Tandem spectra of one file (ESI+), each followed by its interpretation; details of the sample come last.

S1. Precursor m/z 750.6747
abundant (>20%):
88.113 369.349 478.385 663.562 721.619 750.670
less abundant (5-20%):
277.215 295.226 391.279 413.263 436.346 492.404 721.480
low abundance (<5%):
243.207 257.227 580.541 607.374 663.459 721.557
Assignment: No confident match or formula. RT 572 s.

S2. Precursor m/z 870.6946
abundant (>20%):
844.689 870.693 [precursor]
less abundant (5-20%):
184.073 [C5H15NO4P+]
low abundance (<5%):
646.647 [C43H84NO2+] 664.662 783.573 786.598 [C44H85NO8P+] 812.612 [C46H87NO8P+] 837.683 853.722
Assignment: [M+H]+ of PC 42:2, C50H96NO8P (rule-based lipid annotation). RT 544 s.

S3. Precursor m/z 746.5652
abundant (>20%):
184.073 [C5H15NO4P+] 605.547 [C39H73O4+]
low abundance (<5%):
744.212
Assignment: Ion formula C41H81NO8P+; adduct and structure open. (p = 0.95). RT 451 s.

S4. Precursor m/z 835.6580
abundant (>20%):
835.662 [precursor]
less abundant (5-20%):
652.597 776.590 [C44H84NNaO6P+] 810.644
low abundance (<5%):
184.073 627.585 630.615 751.576 [C41H81N2NaO6P+] 792.667 832.988
Assignment: [M+Na]+ of SM 42:2;O2, C47H93N2O6P. (p = 0.91). RT 478 s.

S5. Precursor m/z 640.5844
abundant (>20%):
149.023 339.289 [C21H39O3+] 341.304 [C21H41O3+] 391.280 605.546 [C39H73O4+]
less abundant (5-20%):
167.033 191.069 209.080 279.154 478.387 640.581 [precursor]
low abundance (<5%):
216.980 623.553
Assignment: Head-group and chain ions give diacylglycerol: DG 18:0_18:1, C39H74O5, [M+NH4]+. Double-bond positions are not determined. RT 510 s.

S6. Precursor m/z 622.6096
abundant (>20%):
236.237 [C16H30N+] 264.268 [C18H34N+] 413.264 604.600 [C40H78NO2+] 606.617 622.611 [precursor]
less abundant (5-20%):
266.284 [C18H36N+] 586.589 [C40H76NO+] 588.605
low abundance (<5%):
149.023 224.237 250.252 252.268 [C17H34N+] 254.247 282.280 [C18H36NO+] 340.355 391.284 436.340 574.585
Assignment: Fragments are those of a ceramide. Mass fits Cer 40:1;O2, C40H79NO3, as [M+H]+. RT 518 s.

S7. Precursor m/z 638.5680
abundant (>20%):
339.289 [C21H39O3+] 603.532 [C39H71O4+] 638.569 [precursor]
less abundant (5-20%):
621.542 [C39H73O5+]
Assignment: Likely formula C39H72O5 ([M+NH4]+, ion C39H76NO5+). Class: Glycerolipids. (p = 1.00). RT 485 s.

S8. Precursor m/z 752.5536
abundant (>20%):
361.274 [C23H37O3+] 392.292 752.555 [precursor]
less abundant (5-20%):
611.538 [C41H71O3+]
low abundance (<5%):
203.179 269.225 294.315 307.299 [C21H39O+] 466.328 484.281 [C25H43NO6P+] 734.544 [C43H77NO6P+] 750.150
Assignment: Ion formula C43H79NO7P+; adduct and structure open. Class: Glycerophospholipids. (p = 0.99). RT 445 s.

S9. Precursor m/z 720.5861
abundant (>20%):
184.073 [C5H15NO4P+] 579.533 [C37H71O4+] 720.584 [precursor]
less abundant (5-20%):
605.313
low abundance (<5%):
339.288 702.539 718.280
Assignment: [M+H]+ of PC O-32:0, C40H82NO7P (rule-based lipid annotation). RT 436 s.

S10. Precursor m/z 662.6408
abundant (>20%):
264.268 [C18H34N+] 618.615 [C41H80NO2+] 636.622
less abundant (5-20%):
250.252 [C17H32N+] 282.278 [C18H36NO+] 600.602 644.631 [C43H82NO2+]
low abundance (<5%):
252.268 278.283 588.602 662.640 [precursor]
Assignment: Lipid: Cer 18:1;O2/25:1 (C43H83NO3, [M+H]+). RT 524 s.

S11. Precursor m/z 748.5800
abundant (>20%):
184.073 [C5H15NO4P+] 604.535 745.601 748.582 [precursor]
less abundant (5-20%):
745.538
low abundance (<5%):
185.076 603.534 [C39H71O4+]
Assignment: Lipid: PC 33:0 (C41H82NO8P, [M+H]+). RT 423 s.

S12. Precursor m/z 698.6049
abundant (>20%):
369.351 [C27H45+] 698.605 [precursor]
less abundant (5-20%):
370.354 371.357 429.371 [C29H49O2+] 663.567 [C45H75O3+]
low abundance (<5%):
135.116 147.116 161.132 165.090 294.213 295.225 312.224 645.560 681.573
Assignment: Likely formula C45H76O4 ([M+NH4]+, ion C45H80NO4+). Class: Steroids and steroid derivatives. (p = 0.93). RT 529 s.

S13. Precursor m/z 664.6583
abundant (>20%):
278.284 [C19H36N+] 646.648 [C43H84NO2+] 664.657 [precursor]
less abundant (5-20%):
264.267 [C18H34N+] 296.294 [C19H38NO+] 628.635 [C43H82NO+]
low abundance (<5%):
266.284 616.637
Assignment: Ion formula C43H86NO3+; adduct and structure open. Class: Sphingolipids. (p = 1.00). RT 542 s.

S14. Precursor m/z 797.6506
abundant (>20%):
184.073 [C5H15NO4P+] 772.623 786.597
less abundant (5-20%):
787.597
low abundance (<5%):
185.076 625.512 749.504 795.077
Assignment: Ion formula C46H90N2O6P+; adduct and structure open. Class: Sphingolipids. (p = 0.97). RT 432 s.

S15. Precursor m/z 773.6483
abundant (>20%):
184.072 [C5H15NO4P+] 632.630 [C42H82NO2+] 773.645 [precursor]
less abundant (5-20%):
419.352 [C27H47O3+] 475.413 548.502 [C35H66NO3+] 614.620 [C42H80NO+] 616.173 616.597
low abundance (<5%):
185.077 262.252 [C18H32N+] 264.267 [C18H34N+] 342.307 392.388 [C26H50NO+] 413.266 531.468 [C30H64N2O3P+] 557.162 580.540 581.537 616.464 676.230 712.586 755.633
Assignment: Precursor ion composition C44H90N2O6P+; no structure assigned. RT 504 s.

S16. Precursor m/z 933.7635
abundant (>20%):
897.690 916.735 [C59H98NO6+] 933.762 [precursor]
less abundant (5-20%):
59.062 571.469 595.468 597.486 617.514 [C39H69O5+] 621.484 899.713 907.737
low abundance (<5%):
337.272 603.533 619.471 892.737
Assignment: Ion formula C59H101N2O6+; adduct and structure open. This ion alone may not settle the call. (p = 0.94). RT 583 s.

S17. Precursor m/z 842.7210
abundant (>20%):
545.454 [C35H61O4+] 842.715 [precursor]
less abundant (5-20%):
519.438 [C33H59O4+] 547.470 [C35H63O4+] 571.470 [C37H63O4+] 597.485 [C39H65O4+] 599.500 [C39H67O4+] 816.703 [C51H94NO6+] 825.691 [C53H93O6+]
low abundance (<5%):
261.220 [C18H29O+] 263.235 517.423 [C33H57O4+] 521.454 [C33H61O4+] 543.437 [C35H59O4+] 573.483 [C37H65O4+] 575.497 601.515 [C39H69O4+] 799.674 807.679 840.022
Assignment: Level 4: C53H96NO6+. RT 585 s.

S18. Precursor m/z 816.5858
abundant (>20%):
184.073 [C5H15NO4P+] 758.567 784.582 816.588 [precursor]
low abundance (<5%):
125.000 808.581
Assignment: Level 3: PC O-40:8 | C48H82NO7P | [M+H]+. RT 402 s.

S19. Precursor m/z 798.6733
abundant (>20%):
184.072 [C9H12O4+•] 264.267 [C18H34N+] 419.350 [C27H47O3+] 475.411 548.500 [C35H66NO3+] 618.616 [C41H80NO2+] 780.667 [C47H90NO7+]
less abundant (5-20%):
149.059 [C9H9O2+] 391.282 [C24H39O4+] 600.605 [C41H78NO+] 636.625 [C41H82NO3+]
low abundance (<5%):
163.111 167.069 250.252 [C17H32N+] 282.277 531.473 588.604 602.622 787.663
Assignment: Likely formula C47H91NO8 ([M+H]+, ion C47H92NO8+). Class: Sphingolipids. (p = 0.93). RT 493 s.

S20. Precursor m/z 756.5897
abundant (>20%):
337.272 [C21H37O3+] 756.583 [precursor]
less abundant (5-20%):
420.322 [C22H47NO4P+] 615.567 [C41H75O3+]
low abundance (<5%):
184.072 [C5H15NO4P+] 322.345 335.330 [C23H43O+] 339.289 [C21H39O3+] 365.303 418.304 460.280 [C23H43NO6P+] 494.356 738.575 754.154
Assignment: The ion is best explained as C43H83NO7P+. RT 481 s.

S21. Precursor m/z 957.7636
abundant (>20%):
897.690 [C59H93O6+] 916.733 [C59H98NO6+] 933.761 957.769 [precursor]
less abundant (5-20%):
571.470 597.484 621.486 899.709 [C59H95O6+] 907.741
low abundance (<5%):
59.063 595.468 603.535 617.509 [C39H69O5+] 619.469 899.776 933.653
Assignment: Ion formula C61H101N2O6+; adduct and structure open. This ion alone may not settle the call. (p = 0.93). RT 583 s.

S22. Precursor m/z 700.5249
abundant (>20%):
337.272 [C21H37O3+] 364.260 [C18H39NO4P+] 700.524 [precursor]
less abundant (5-20%):
559.504 [C37H67O3+]
low abundance (<5%):
266.282 279.269 438.297 460.278 682.513
Assignment: Ion formula C39H75NO7P+; adduct and structure open. (p = 1.00). RT 410 s.

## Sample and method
Species: Homo sapiens
Material: plasma
Study: Metabolomics Workbench ST000668 - GNPS - Diet manipulation on the lipidome
